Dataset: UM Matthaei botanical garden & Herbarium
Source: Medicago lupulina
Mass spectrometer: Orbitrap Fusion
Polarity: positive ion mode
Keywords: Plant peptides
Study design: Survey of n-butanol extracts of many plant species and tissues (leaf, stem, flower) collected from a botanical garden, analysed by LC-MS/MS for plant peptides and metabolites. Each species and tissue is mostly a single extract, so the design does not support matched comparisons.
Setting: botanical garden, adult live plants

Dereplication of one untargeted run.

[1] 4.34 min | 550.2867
mz 209.1536 intens 100 [C13H21O2+]
mz 145.0496 intens 34 [C6H9O4+]
mz 127.0391 intens 31 [C6H7O3+]
mz 173.1325 intens 29 [C13H17+]
mz 191.1431 intens 21 [C13H19O+]
mz 103.0394 intens 21 [C4H7O3+]
mz 163.0602 intens 21 [C6H11O5+]
mz 85.0290 intens 20 [C4H5O2+]
mz 175.1480 intens 19 [C13H19+]
mz 167.1431 intens 18 [C11H19O+]
mz 133.1013 intens 15 [C10H13+]
mz 227.1635 intens 15 [C13H23O3+]
mz 151.1119 intens 14 [C10H15O+]
mz 109.1017 intens 12 [C8H13+]
mz 153.0905 intens 8 [C9H13O2+]
mz 121.1012 intens 6 [C9H13+]
mz 147.1168 intens 6 [C11H15+]
mz 149.1325 intens 5 [C11H17+]
mz 97.0652 intens 5 [C6H9O+]
mz 97.0287 intens 5 [C5H5O2+]
mz 99.0445 intens 4
mz 289.0923 intens 4
mz 83.0500 intens 4
mz 109.0652 intens 3
mz 107.0859 intens 3
mz 163.1482 intens 3
mz 307.1024 intens 3
mz 271.0816 intens 3
mz 83.0860 intens 3
mz 115.0758 intens 3
mz 165.1277 intens 2
mz 131.0850 intens 2
mz 95.0862 intens 2
ID: Likely formula C25H40O12 ([M+NH4]+, ion C25H44NO12+). Confidence 0.99.

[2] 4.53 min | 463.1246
mz 313.0703 intens 100 [C17H13O6+]
mz 343.0810 intens 87 [C18H15O7+]
mz 367.0810 intens 74 [C20H15O7+]
mz 409.0914 intens 39 [C22H17O8+]
mz 427.1021 intens 37 [C22H19O9+]
mz 397.0917 intens 34 [C21H17O8+]
mz 445.1132 intens 18 [C22H21O10+]
mz 379.0815 intens 15 [C21H15O7+]
mz 301.0703 intens 14 [C16H13O6+]
mz 391.0808 intens 13 [C22H15O7+]
mz 353.1030 intens 11 [C20H17O6+]
mz 287.0549 intens 10 [C15H11O6+]
mz 463.1248 intens 7 [C22H23O11+ (precursor)]
mz 381.0970 intens 6 [C21H17O7+]
mz 325.0712 intens 4 [C18H13O6+]
mz 339.0847 intens 4
ID: Composition C22H23O11+; not identified further. Confidence 1.00.

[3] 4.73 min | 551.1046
mz 303.0497 intens 100 [C15H11O7+]
mz 127.0389 intens 15 [C6H7O3+]
mz 85.0290 intens 10 [C4H5O2+]
mz 109.0287 intens 8 [C6H5O2+]
mz 159.0286 intens 7 [C6H7O5+]
mz 228.1673 intens 7
mz 145.0495 intens 7 [C6H9O4+]
mz 227.1645 intens 6
mz 105.0186 intens 4 [C3H5O4+]
mz 69.0340 intens 4 [C4H5O+]
mz 97.0288 intens 4 [C5H5O2+]
mz 163.0600 intens 4
mz 87.0084 intens 3 [C3H3O3+]
mz 99.0445 intens 2 [C5H7O2+]
mz 218.1855 intens 2
mz 81.0341 intens 2 [C5H5O+]
mz 393.0933 intens 2
mz 273.8376 intens 2
mz 209.1528 intens 2
ID: C24H22O15, seen as [M+H]+. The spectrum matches Quercetin 3-O-malonylglucoside, O=C(O)CC(=O)OCC1OC(Oc2c(-c3ccc(O)c(O)c3)oc3cc(O)cc(O)c3c2=O)C(O)C(O)C1O (MSI level 2). Isomers are not excluded.

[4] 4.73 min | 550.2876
mz 227.1639 intens 100 [C13H23O3+]
mz 145.0495 intens 38 [C6H9O4+]
mz 163.0599 intens 38 [C6H11O5+]
mz 127.0390 intens 36 [C6H7O3+]
mz 209.1533 intens 28 [C13H21O2+]
mz 85.0291 intens 23 [C4H5O2+]
mz 103.0394 intens 22 [C4H7O3+]
mz 205.0708 intens 18 [C8H13O6+]
mz 307.1022 intens 17 [C12H19O9+]
mz 191.1425 intens 11 [C13H19O+]
mz 289.0925 intens 11 [C12H17O8+]
mz 147.1169 intens 9 [C11H15+]
mz 133.1010 intens 9 [C10H13+]
mz 153.0913 intens 8 [C9H13O2+]
mz 171.1016 intens 6 [C9H15O3+]
mz 271.0794 intens 5
mz 364.8827 intens 5
mz 173.1325 intens 5 [C13H17+]
mz 82.9139 intens 5
mz 337.9857 intens 4
mz 247.9277 intens 4
mz 121.1019 intens 4 [C9H13+]
mz 103.0453 intens 4
mz 144.8755 intens 4
mz 279.7680 intens 4
mz 121.0547 intens 4
ID: Likely formula C25H40O12 ([M+NH4]+, ion C25H44NO12+). Confidence 0.96.

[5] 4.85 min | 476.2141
mz 115.0393 intens 100 [C5H7O3+]
mz 133.0495 intens 88 [C5H9O4+]
mz 165.0910 intens 41 [C10H13O2+]
mz 97.0287 intens 36 [C5H5O2+]
mz 87.0445 intens 33 [C4H7O2+]
mz 69.0342 intens 18 [C4H5O+]
mz 85.0289 intens 16 [C4H5O2+]
mz 150.0758 intens 12 [C5H12NO4+]
mz 145.0493 intens 11 [C6H9O4+]
mz 127.0384 intens 9 [C6H7O3+]
mz 82.9092 intens 6
mz 336.6501 intens 5
mz 260.1115 intens 5
mz 82.9351 intens 5
mz 68.0314 intens 4
mz 70.9031 intens 4
ID: Likely formula C21H30O11 ([M+NH4]+, ion C21H34NO11+). Confidence 0.99.
Structure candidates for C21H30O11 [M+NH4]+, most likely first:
0.50 2-Methoxy-4-allylphenyl 6-O-apio-furanosyl-glucopyranoside, C=CCc1ccc(OC2OC(COC3OCC(O)(CO)C3O)C(O)C(O)C2O)c(OC)c1
0.04 Gein, C=CCc1ccc(OC2OC(COC3OCC(O)C(O)C3O)C(O)C(O)C2O)c(OC)c1
0.46 other

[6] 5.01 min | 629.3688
mz 453.3362 intens 100 [C30H45O3+]
mz 109.1015 intens 61 [C8H13+]
mz 203.1794 intens 56 [C15H23+]
mz 189.1638 intens 52 [C14H21+]
mz 435.3257 intens 52 [C30H43O2+]
mz 201.1637 intens 46 [C15H21+]
mz 95.0859 intens 35 [C7H11+]
mz 149.1324 intens 35 [C11H17+]
mz 215.1796 intens 28 [C16H23+]
mz 161.1322 intens 27 [C12H17+]
mz 135.1169 intens 27 [C10H15+]
mz 177.1636 intens 25 [C13H21+]
mz 159.1169 intens 23 [C12H15+]
mz 187.1478 intens 23 [C14H19+]
mz 121.1013 intens 22 [C9H13+]
mz 217.1946 intens 22 [C16H25+]
mz 233.1531 intens 22 [C15H21O2+]
mz 365.1963 intens 21 [C20H29O6+]
mz 133.1012 intens 21 [C10H13+]
mz 277.1791 intens 21 [C17H25O3+]
mz 107.0859 intens 21 [C8H11+]
mz 173.1320 intens 20 [C13H17+]
mz 175.1477 intens 20 [C13H19+]
mz 191.1791 intens 19 [C14H23+]
mz 163.1477 intens 18 [C12H19+]
mz 147.1165 intens 18 [C11H15+]
mz 247.1693 intens 18 [C16H23O2+]
mz 629.3645 intens 18 [C36H53O9+ (precursor)]
mz 407.3314 intens 16 [C29H43O+]
mz 199.1483 intens 13 [C15H19+]
mz 611.3553 intens 13
mz 259.1699 intens 13 [C17H23O2+]
mz 145.1013 intens 13 [C11H13+]
mz 213.1637 intens 13 [C16H21+]
mz 245.1530 intens 12 [C16H21O2+]
mz 565.3483 intens 12
ID: Composition C36H53O9+; not identified further. Confidence 0.97.

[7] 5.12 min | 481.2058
mz 481.2023 intens 100 [C22H34NaO10+ (precursor)]
mz 437.2144 intens 41 [C21H34NaO8+]
mz 395.2018 intens 12
mz 127.0386 intens 6 [C6H7O3+]
mz 233.1511 intens 6 [C13H22NaO2+]
mz 137.0595 intens 5 [C8H9O2+]
mz 175.1473 intens 3
mz 154.8751 intens 3
mz 70.0218 intens 3
mz 150.0865 intens 3
mz 183.8513 intens 2
ID: Likely formula C22H34O10 ([M+Na]+, ion C22H34NaO10+). Confidence 0.94.
Structure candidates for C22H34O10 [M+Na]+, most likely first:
0.29 CC1=CC(=O)CC(C)(C)C1CCC(C)OC1OC(COC(=O)CC(=O)O)C(O)C(O)C1O
0.71 other

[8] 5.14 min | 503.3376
mz 187.1480 intens 100 [C14H19+]
mz 203.1795 intens 64 [C15H23+]
mz 189.1638 intens 58 [C14H21+]
mz 173.1324 intens 58 [C13H17+]
mz 439.3213 intens 58 [C29H43O3+]
mz 421.3104 intens 57 [C29H41O2+]
mz 201.1637 intens 49 [C15H21+]
mz 457.3314 intens 45 [C29H45O4+]
mz 119.0857 intens 40 [C9H11+]
mz 467.3138 intens 34
mz 199.1485 intens 30 [C15H19+]
mz 95.0859 intens 28 [C7H11+]
mz 255.1591 intens 28 [C14H23O4+]
mz 449.3048 intens 26 [C30H41O3+]
mz 503.3322 intens 26 [C30H47O6+ (precursor)]
mz 185.1323 intens 26 [C14H17+]
mz 147.1167 intens 25 [C11H15+]
mz 177.1633 intens 25 [C13H21+]
mz 159.1168 intens 25 [C12H15+]
mz 213.1637 intens 24 [C16H21+]
mz 175.1483 intens 24 [C13H19+]
mz 145.1009 intens 22 [C11H13+]
mz 383.2939 intens 21 [C26H39O2+]
mz 161.1328 intens 20 [C12H17+]
mz 121.1014 intens 20 [C9H13+]
mz 163.1479 intens 19 [C12H19+]
mz 133.1012 intens 18 [C10H13+]
mz 135.1166 intens 18 [C10H15+]
mz 109.1015 intens 16 [C8H13+]
mz 423.3297 intens 16
mz 441.3345 intens 16
mz 247.1692 intens 15 [C16H23O2+]
mz 209.1541 intens 15 [C13H21O2+]
mz 221.1539 intens 14 [C14H21O2+]
mz 149.1324 intens 14 [C11H17+]
mz 233.1538 intens 14 [C15H21O2+]
ID: Likely formula C30H46O6 ([M+H]+, ion C30H47O6+). Likely class: Prenol lipids. Confidence 0.90.

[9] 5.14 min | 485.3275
mz 467.3155 intens 100 [C30H43O4+]
mz 449.3055 intens 80 [C30H41O3+]
mz 187.1481 intens 62 [C14H19+]
mz 421.3104 intens 57 [C29H41O2+]
mz 439.3212 intens 55 [C29H43O3+]
mz 173.1325 intens 44 [C13H17+]
mz 201.1638 intens 42 [C15H21+]
mz 119.0858 intens 33 [C9H11+]
mz 189.1636 intens 31 [C14H21+]
mz 257.1534 intens 28 [C17H21O2+]
mz 213.1641 intens 27 [C16H21+]
mz 185.1330 intens 26 [C14H17+]
mz 159.1167 intens 25 [C12H15+]
mz 199.1483 intens 24 [C15H19+]
mz 259.1702 intens 23 [C17H23O2+]
mz 209.1533 intens 23 [C13H21O2+]
mz 485.3301 intens 22 [C30H45O5+ (precursor)]
mz 457.3297 intens 22 [C29H45O4+]
mz 175.1480 intens 21 [C13H19+]
mz 85.0654 intens 21 [C5H9O+]
mz 161.1326 intens 20 [C12H17+]
mz 203.1798 intens 20 [C15H23+]
mz 163.1481 intens 19 [C12H19+]
mz 145.1013 intens 18 [C11H13+]
mz 95.0860 intens 18 [C7H11+]
mz 411.2886 intens 17 [C27H39O3+]
mz 133.1012 intens 16 [C10H13+]
mz 121.1010 intens 16 [C9H13+]
mz 177.1637 intens 15 [C13H21+]
mz 149.1324 intens 15 [C11H17+]
mz 135.1170 intens 14 [C10H15+]
mz 147.1172 intens 14 [C11H15+]
mz 191.1429 intens 13 [C13H19O+]
mz 107.0859 intens 13 [C8H11+]
mz 109.1016 intens 13 [C8H13+]
mz 423.3262 intens 12 [C29H43O2+]
ID: Composition C30H45O5+; not identified further. Confidence 0.99.
Structure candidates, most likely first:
0.08 ilexgeninA, CC1CCC2(C(=O)O)CCC3(C)C(=CCC4C5(C)CCC(O)C(C)(C(=O)O)C5CCC43C)C2C1(C)O as [M+H-H2O]+
0.04 C=C(C)C1CCC2(C(=O)O)CCC3(C(=O)O)C(CCC4C5(C)CCC(=O)C(C)(C)C5CCC43C)C12 as [M+H]+
0.88 other

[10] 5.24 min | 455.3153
mz 455.3154 intens 100 [C29H43O4+ (precursor)]
mz 187.1481 intens 75 [C14H19+]
mz 201.1637 intens 66 [C15H21+]
mz 409.3098 intens 50 [C28H41O2+]
mz 437.3047 intens 43 [C29H41O3+]
mz 203.1429 intens 37 [C14H19O+]
mz 391.2993 intens 35 [C28H39O+]
mz 189.1274 intens 33 [C13H17O+]
mz 175.1480 intens 26 [C13H19+]
mz 163.1481 intens 25 [C12H19+]
mz 191.1430 intens 23 [C13H19O+]
mz 119.0857 intens 22 [C9H11+]
mz 189.1636 intens 21 [C14H21+]
mz 161.1324 intens 19 [C12H17+]
mz 419.2938 intens 18 [C29H39O2+]
mz 203.1793 intens 17 [C15H23+]
mz 161.0961 intens 17 [C11H13O+]
mz 173.1324 intens 16 [C13H17+]
mz 185.1326 intens 16 [C14H17+]
mz 233.1536 intens 15 [C15H21O2+]
mz 217.1588 intens 15 [C15H21O+]
mz 95.0859 intens 15 [C7H11+]
mz 219.1743 intens 14 [C15H23O+]
mz 247.1691 intens 13 [C16H23O2+]
mz 177.1637 intens 13 [C13H21+]
mz 145.1012 intens 12 [C11H13+]
mz 215.1431 intens 12 [C15H19O+]
mz 121.0650 intens 12 [C8H9O+]
mz 411.3265 intens 12 [C28H43O2+]
mz 207.1380 intens 11 [C13H19O2+]
mz 205.1587 intens 11 [C14H21O+]
mz 393.3173 intens 11 [C28H41O+]
mz 107.0858 intens 10 [C8H11+]
mz 133.1012 intens 10 [C10H13+]
mz 199.1483 intens 10 [C15H19+]
mz 109.1014 intens 9 [C8H13+]
ID: Composition C29H43O4+; not identified further. Confidence 1.00.

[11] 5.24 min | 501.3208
mz 455.3156 intens 100 [C29H43O4+]
mz 437.3050 intens 86 [C29H41O3+]
mz 501.3216 intens 65 [C30H45O6+ (precursor)]
mz 187.1481 intens 49 [C14H19+]
mz 201.1636 intens 45 [C15H21+]
mz 173.1325 intens 35 [C13H17+]
mz 189.1275 intens 28 [C13H17O+]
mz 419.2937 intens 28 [C29H39O2+]
mz 191.1430 intens 27 [C13H19O+]
mz 247.1691 intens 25 [C16H23O2+]
mz 483.3107 intens 25 [C30H43O5+]
mz 203.1431 intens 24 [C14H19O+]
mz 391.2993 intens 24 [C28H39O+]
mz 421.3107 intens 24 [C29H41O2+]
mz 203.1793 intens 20 [C15H23+]
mz 439.3237 intens 18 [C29H43O3+]
mz 175.1481 intens 18 [C13H19+]
mz 409.3090 intens 15 [C28H41O2+]
mz 189.1636 intens 15 [C14H21+]
mz 465.2998 intens 12 [C30H41O4+]
mz 199.1483 intens 12 [C15H19+]
mz 221.1536 intens 12 [C14H21O2+]
mz 119.0857 intens 11 [C9H11+]
mz 145.1010 intens 11 [C11H13+]
mz 217.1584 intens 11 [C15H21O+]
mz 163.1482 intens 10 [C12H19+]
mz 105.0703 intens 9 [C8H9+]
mz 235.1332 intens 9 [C14H19O3+]
mz 393.3160 intens 9 [C28H41O+]
mz 185.1324 intens 9 [C14H17+]
mz 161.1323 intens 8 [C12H17+]
mz 161.0959 intens 8 [C11H13O+]
mz 207.1377 intens 8 [C13H19O2+]
mz 159.1169 intens 8 [C12H15+]
mz 133.1012 intens 7 [C10H13+]
mz 95.0860 intens 7 [C7H11+]
ID: Composition C30H45O6+; not identified further. Confidence 1.00.

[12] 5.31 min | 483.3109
mz 437.3051 intens 100 [C29H41O3+]
mz 483.3123 intens 61 [C30H43O5+ (precursor)]
mz 187.1483 intens 40 [C14H19+]
mz 173.1326 intens 35 [C13H17+]
mz 201.1637 intens 34 [C15H21+]
mz 439.3252 intens 29
mz 419.2940 intens 26 [C29H39O2+]
mz 391.3005 intens 21 [C28H39O+]
mz 175.1481 intens 20 [C13H19+]
mz 191.1426 intens 19 [C13H19O+]
mz 203.1792 intens 18 [C15H23+]
mz 203.1431 intens 18 [C14H19O+]
mz 247.1693 intens 16 [C16H23O2+]
mz 199.1486 intens 15 [C15H19+]
mz 465.2980 intens 15
mz 145.1011 intens 13 [C11H13+]
mz 119.0858 intens 13 [C9H11+]
mz 421.3094 intens 13 [C29H41O2+]
mz 189.1272 intens 12 [C13H17O+]
mz 393.3153 intens 12 [C28H41O+]
mz 235.1326 intens 12 [C14H19O3+]
mz 189.1635 intens 11 [C14H21+]
mz 159.1171 intens 10 [C12H15+]
mz 161.1324 intens 10 [C12H17+]
mz 185.1322 intens 10 [C14H17+]
mz 95.0860 intens 9 [C7H11+]
mz 221.1533 intens 9 [C14H21O2+]
mz 105.0702 intens 8 [C8H9+]
mz 401.2839 intens 8 [C29H37O+]
mz 245.1536 intens 8 [C16H21O2+]
mz 131.0854 intens 8 [C10H11+]
mz 217.1586 intens 8 [C15H21O+]
mz 133.1013 intens 7 [C10H13+]
mz 161.0967 intens 7 [C11H13O+]
mz 171.1168 intens 7 [C13H15+]
mz 205.1586 intens 6 [C14H21O+]
ID: Composition C30H43O5+; not identified further. Confidence 1.00.

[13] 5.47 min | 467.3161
mz 467.3183 intens 100 [C30H43O4+ (precursor)]
mz 449.3052 intens 76 [C30H41O3+]
mz 421.3136 intens 48
mz 187.1485 intens 39 [C14H19+]
mz 173.1326 intens 28 [C13H17+]
mz 85.0654 intens 18 [C5H9O+]
mz 213.1640 intens 18 [C16H21+]
mz 199.1482 intens 17 [C15H19+]
mz 189.1635 intens 17 [C14H21+]
mz 403.2988 intens 17 [C29H39O+]
mz 259.1689 intens 15 [C17H23O2+]
mz 119.0858 intens 14 [C9H11+]
mz 159.1171 intens 14 [C12H15+]
mz 201.1640 intens 13 [C15H21+]
mz 257.1537 intens 13 [C17H21O2+]
mz 145.1014 intens 13 [C11H13+]
mz 161.1327 intens 12 [C12H17+]
mz 439.3222 intens 12 [C29H43O3+]
mz 95.0859 intens 11 [C7H11+]
mz 175.1483 intens 11 [C13H19+]
mz 209.1544 intens 11 [C13H21O2+]
mz 235.1690 intens 11 [C15H23O2+]
mz 423.3278 intens 10 [C29H43O2+]
mz 133.1012 intens 10 [C10H13+]
mz 241.1956 intens 10 [C18H25+]
mz 231.1742 intens 9 [C16H23O+]
mz 121.1014 intens 9 [C9H13+]
mz 135.1169 intens 9 [C10H15+]
mz 177.1634 intens 8 [C13H21+]
mz 163.1486 intens 8 [C12H19+]
mz 171.1173 intens 8 [C13H15+]
mz 167.1066 intens 7 [C10H15O2+]
mz 185.1323 intens 7 [C14H17+]
mz 149.1327 intens 7 [C11H17+]
mz 239.1779 intens 7
mz 217.1586 intens 7 [C15H21O+]
ID: Composition C30H43O4+; not identified further. Confidence 1.00.

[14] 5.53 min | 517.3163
mz 407.2945 intens 100 [C28H39O2+]
mz 453.2996 intens 97 [C29H41O4+]
mz 425.3048 intens 84 [C28H41O3+]
mz 187.1483 intens 51 [C14H19+]
mz 201.1634 intens 39 [C15H21+]
mz 517.3185 intens 29 [C30H45O7+ (precursor)]
mz 435.2890 intens 26 [C29H39O3+]
mz 233.1534 intens 26 [C15H21O2+]
mz 189.1636 intens 25 [C14H21+]
mz 205.1222 intens 23 [C13H17O2+]
mz 409.3095 intens 23 [C28H41O2+]
mz 471.3105 intens 23 [C29H43O5+]
mz 137.0597 intens 19 [C8H9O2+]
mz 173.1322 intens 17 [C13H17+]
mz 389.2817 intens 17
mz 189.1273 intens 17 [C13H17O+]
mz 379.2978 intens 16
mz 163.1479 intens 12 [C12H19+]
mz 177.1273 intens 11 [C12H17O+]
mz 219.1379 intens 11 [C14H19O2+]
mz 185.1325 intens 11 [C14H17+]
mz 203.1432 intens 11 [C14H19O+]
mz 119.0854 intens 11 [C9H11+]
mz 215.1430 intens 10 [C15H19O+]
mz 205.1587 intens 10 [C14H21O+]
mz 247.1693 intens 10 [C16H23O2+]
mz 217.1587 intens 10 [C15H21O+]
mz 149.1323 intens 9 [C11H17+]
mz 175.1483 intens 9 [C13H19+]
mz 397.3110 intens 9 [C27H41O2+]
mz 203.1794 intens 8 [C15H23+]
mz 191.1430 intens 8 [C13H19O+]
mz 235.1685 intens 8 [C15H23O2+]
mz 199.1488 intens 8 [C15H19+]
mz 161.1325 intens 8 [C12H17+]
mz 177.0915 intens 8 [C11H13O2+]
ID: Likely formula C30H44O7 ([M+H]+, ion C30H45O7+). Confidence 0.93.

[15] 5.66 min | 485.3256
mz 439.3206 intens 100 [C29H43O3+]
mz 203.1794 intens 53 [C15H23+]
mz 189.1637 intens 47 [C14H21+]
mz 187.1481 intens 31 [C14H19+]
mz 395.3309 intens 28 [C28H43O+]
mz 421.3095 intens 28 [C29H41O2+]
mz 393.3157 intens 18 [C28H41O+]
mz 233.1536 intens 18 [C15H21O2+]
mz 201.1636 intens 18 [C15H21+]
mz 175.1479 intens 17 [C13H19+]
mz 467.3161 intens 15 [C30H43O4+]
mz 173.1325 intens 15 [C13H17+]
mz 485.3275 intens 14 [C30H45O5+ (precursor)]
mz 177.1638 intens 14 [C13H21+]
mz 235.1331 intens 12 [C14H19O3+]
mz 163.1479 intens 12 [C12H19+]
mz 159.1167 intens 11 [C12H15+]
mz 191.1429 intens 11 [C13H19O+]
mz 231.1378 intens 10 [C15H19O2+]
mz 219.1380 intens 10 [C14H19O2+]
mz 235.1693 intens 9 [C15H23O2+]
mz 149.1326 intens 9 [C11H17+]
mz 189.1277 intens 9 [C13H17O+]
mz 95.0859 intens 8 [C7H11+]
mz 119.0857 intens 8 [C9H11+]
mz 121.1013 intens 8 [C9H13+]
mz 135.1168 intens 8 [C10H15+]
mz 133.1012 intens 8 [C10H13+]
mz 247.1689 intens 8 [C16H23O2+]
mz 191.1794 intens 7 [C14H23+]
mz 147.1169 intens 7 [C11H15+]
mz 145.1011 intens 7 [C11H13+]
mz 161.1326 intens 7 [C12H17+]
mz 245.1533 intens 6 [C16H21O2+]
mz 249.1845 intens 6 [C16H25O2+]
mz 157.0859 intens 6 [C8H13O3+]
ID: Likely formula C30H44O5 ([M+H]+, ion C30H45O5+). Confidence 0.88.
Structure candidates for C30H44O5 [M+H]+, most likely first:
0.20 C=C(C)C1CCC2(C(=O)O)CCC3(C(=O)O)C(CCC4C5(C)CCC(=O)C(C)(C)C5CCC43C)C12
0.04 CC1CCC2(C(=O)O)CCC3(C)C(=CCC4C5(C)CCC(O)C(C)(C(=O)O)C5=CCC43C)C2C1C
0.76 other

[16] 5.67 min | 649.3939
mz 457.3312 intens 100 [C29H45O4+]
mz 85.0290 intens 45 [C4H5O2+]
mz 393.3149 intens 31 [C28H41O+]
mz 411.3256 intens 31 [C28H43O2+]
mz 439.3204 intens 31 [C29H43O3+]
mz 187.1480 intens 24 [C14H19+]
mz 421.3095 intens 23 [C29H41O2+]
mz 129.0547 intens 22 [C6H9O3+]
mz 71.0498 intens 21 [C4H7O+]
mz 205.1586 intens 18 [C14H21O+]
mz 203.1794 intens 18 [C15H23+]
mz 395.3311 intens 17 [C28H43O+]
mz 177.1637 intens 15 [C13H21+]
mz 111.0444 intens 15 [C6H7O2+]
mz 247.1694 intens 13 [C16H23O2+]
mz 189.1638 intens 12 [C14H21+]
mz 631.3837 intens 11 [C36H55O9+]
mz 271.1437 intens 11
mz 201.1635 intens 10 [C15H21+]
mz 413.3420 intens 10 [C28H45O2+]
mz 235.1691 intens 10 [C15H23O2+]
mz 261.1849 intens 9 [C17H25O2+]
mz 223.1690 intens 9 [C14H23O2+]
mz 163.1481 intens 8 [C12H19+]
mz 375.3030 intens 7
mz 147.0651 intens 6 [C6H11O4+]
mz 175.1481 intens 6 [C13H19+]
mz 263.2000 intens 5 [C17H27O2+]
mz 567.3714 intens 5 [C35H51O6+]
mz 219.1744 intens 5 [C15H23O+]
mz 185.1327 intens 5 [C14H17+]
mz 191.1794 intens 5 [C14H23+]
mz 149.1325 intens 4 [C11H17+]
mz 249.1843 intens 4 [C16H25O2+]
mz 191.1430 intens 4 [C13H19O+]
mz 166.0855 intens 4
ID: Likely formula C36H56O10 ([M+H]+, ion C36H57O10+). Confidence 0.98.

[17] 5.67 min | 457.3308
mz 203.1794 intens 100 [C15H23+]
mz 457.3307 intens 53 [C29H45O4+ (precursor)]
mz 187.1480 intens 50 [C14H19+]
mz 189.1636 intens 49 [C14H21+]
mz 411.3254 intens 48 [C28H43O2+]
mz 393.3149 intens 36 [C28H41O+]
mz 177.1637 intens 35 [C13H21+]
mz 163.1481 intens 32 [C12H19+]
mz 201.1637 intens 29 [C15H21+]
mz 149.1325 intens 27 [C11H17+]
mz 205.1587 intens 25 [C14H21O+]
mz 175.1480 intens 23 [C13H19+]
mz 439.3203 intens 19
mz 95.0859 intens 19 [C7H11+]
mz 191.1429 intens 17 [C13H19O+]
mz 161.1324 intens 17 [C12H17+]
mz 121.1013 intens 16 [C9H13+]
mz 247.1692 intens 15
mz 189.1275 intens 12 [C13H17O+]
mz 235.1689 intens 12
mz 421.3103 intens 12 [C29H41O2+]
mz 375.3049 intens 12 [C28H39+]
mz 207.1380 intens 12
mz 109.1014 intens 11 [C8H13+]
mz 119.0857 intens 11 [C9H11+]
mz 263.2004 intens 11
mz 133.1011 intens 10 [C10H13+]
mz 147.1170 intens 10 [C11H15+]
mz 107.0858 intens 10 [C8H11+]
mz 173.1324 intens 10 [C13H17+]
mz 191.1792 intens 10 [C14H23+]
mz 135.1169 intens 10 [C10H15+]
mz 219.1742 intens 9 [C15H23O+]
mz 261.1852 intens 8
mz 203.1437 intens 8 [C14H19O+]
mz 215.1792 intens 8 [C16H23+]
ID: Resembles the [M+H]+ spectrum of Maslinic acid (CC1(C)CCC2(C(=O)O)CCC3(C)C(=CCC4C5(C)CC(O)C(O)C(C)(C)C5CCC43C)C2C1, m/z 473.3625); the precursor differs by -CH4. That gives C29H44O4 ([M+H]+). The formula is firmer than the structure. Possibly an in-source product of 16.

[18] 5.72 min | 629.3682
mz 453.3365 intens 100 [C30H45O3+]
mz 189.1637 intens 65 [C14H21+]
mz 109.1016 intens 55 [C8H13+]
mz 435.3260 intens 55 [C30H43O2+]
mz 203.1802 intens 53 [C15H23+]
mz 201.1638 intens 44 [C15H21+]
mz 149.1328 intens 36 [C11H17+]
mz 95.0860 intens 36 [C7H11+]
mz 175.1481 intens 32 [C13H19+]
mz 161.1324 intens 28 [C12H17+]
mz 135.1169 intens 27 [C10H15+]
mz 187.1486 intens 26 [C14H19+]
mz 215.1795 intens 26 [C16H23+]
mz 233.1536 intens 25 [C15H21O2+]
mz 277.1801 intens 24 [C17H25O3+]
mz 173.1325 intens 23 [C13H17+]
mz 107.0858 intens 23 [C8H11+]
mz 365.1955 intens 22 [C20H29O6+]
mz 177.1637 intens 22 [C13H21+]
mz 259.1689 intens 22 [C17H23O2+]
mz 247.1695 intens 22 [C16H23O2+]
mz 191.1792 intens 22 [C14H23+]
mz 217.1948 intens 21 [C16H25+]
mz 121.1013 intens 20 [C9H13+]
mz 133.1010 intens 19 [C10H13+]
mz 163.1481 intens 19 [C12H19+]
mz 407.3300 intens 18 [C29H43O+]
mz 199.1478 intens 18 [C15H19+]
mz 367.1302 intens 18
mz 507.1999 intens 17
mz 147.1167 intens 16 [C11H15+]
mz 123.1167 intens 15 [C9H15+]
mz 159.1169 intens 15 [C12H15+]
mz 245.1531 intens 14 [C16H21O2+]
mz 565.3507 intens 14 [C35H49O6+]
mz 207.1372 intens 12
ID: Composition C36H53O9+; not identified further. Confidence 0.97.
